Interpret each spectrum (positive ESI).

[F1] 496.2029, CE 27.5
SMALL at m/z 179.071 [C10H11O3+]; 98.976; 81.034; 69.893.
MEDIUM at m/z 263.092 [C14H15O5+]; 155.070 [C8H11O3+]; 145.050 [C6H9O4+]; 127.039 [C6H7O3+]; 119.050 [C8H7O+]; 97.029 [C5H5O2+]; 91.055 [C7H7+]; 69.034 [C4H5O+].
LARGE at m/z 137.060 [C8H9O2+]; 85.029 [C4H5O2+].
Assignment: C20H34NO13+; most likely C20H30O13 as [M+NH4]+. No structure assigned. Estimated probability 0.96.

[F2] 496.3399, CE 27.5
SMALL at m/z 98.985.
MEDIUM at m/z 496.340 [C24H51NO7P+ (precursor)]; 478.328; 125.000 [C2H6O4P+]; 71.074; 60.082 [C3H10N+].
LARGE at m/z 184.073 [C5H15NO4P+]; 104.107 [C5H14NO+]; 86.097 [C5H12N+].
Assignment: Fragments are those of a lysophosphatidylcholine. Mass fits LPC 16:0, C24H50NO7P, as [M+H]+.

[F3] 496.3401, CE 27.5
SMALL at m/z 104.108.
MEDIUM at m/z 125.000 [C2H6O4P+]; 60.082 [C3H10N+].
LARGE at m/z 184.073 [C5H15NO4P+]; 86.097 [C5H12N+].
Assignment: LPC 16:0, C24H50NO7P, [M+H]+; lysophosphatidylcholine by its class-specific fragments.

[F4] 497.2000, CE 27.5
SMALL at m/z 467.190 [C21H32NaO10+]; 465.101; 289.054 [C9H14NaO9+]; 231.136 [C13H20NaO2+]; 209.154 [C13H21O2+]; 153.127 [C10H17O+]; 151.112 [C10H15O+]; 133.101 [C10H13+]; 125.097 [C8H13O+]; 109.102 [C8H13+]; 107.086 [C8H11+]; 95.086 [C7H11+]; 85.029 [C4H5O2+]; 83.050 [C5H7O+]; 81.071 [C6H9+]; 69.034 [C4H5O+]; 55.055 [C4H7+].
MEDIUM at m/z 453.211 [C21H34NaO9+]; 411.199 [C19H32NaO8+]; 249.146 [C13H22NaO3+]; 167.143 [C11H19O+].
LARGE at m/z 497.200 [C22H34NaO11+ (precursor)].
Assignment: C22H34NaO11+; most likely C22H34O11 as [M+Na]+. No structure assigned. Estimated probability 0.99.

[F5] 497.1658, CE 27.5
MEDIUM at m/z 192.078; 173.097 [C12H13O+]; 159.081 [C11H11O+]; 159.029 [C6H7O5+]; 158.073 [C11H10O+•]; 145.065 [C10H9O+]; 145.050 [C6H9O4+]; 141.070 [C11H9+]; 131.049 [C9H7O+]; 129.070 [C10H9+]; 109.029 [C6H5O2+]; 105.019 [C3H5O4+]; 99.045 [C5H7O2+]; 97.029 [C5H5O2+]; 87.008 [C3H3O3+]; 81.034 [C5H5O+]; 69.034 [C4H5O+].
LARGE at m/z 249.112 [C14H17O4+]; 233.117 [C14H17O3+]; 201.091 [C13H13O2+]; 127.039 [C6H7O3+]; 85.029 [C4H5O2+].
Assignment: Best ion formula, uncertain: C23H29O12+. Estimated probability 0.58.

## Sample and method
Organism listed for the study: Euonymus alatus
Mass spectrometer: Q Exactive
Data set: Reference metabolome of Euonymus alatus, several tissues, redundant spectra removed
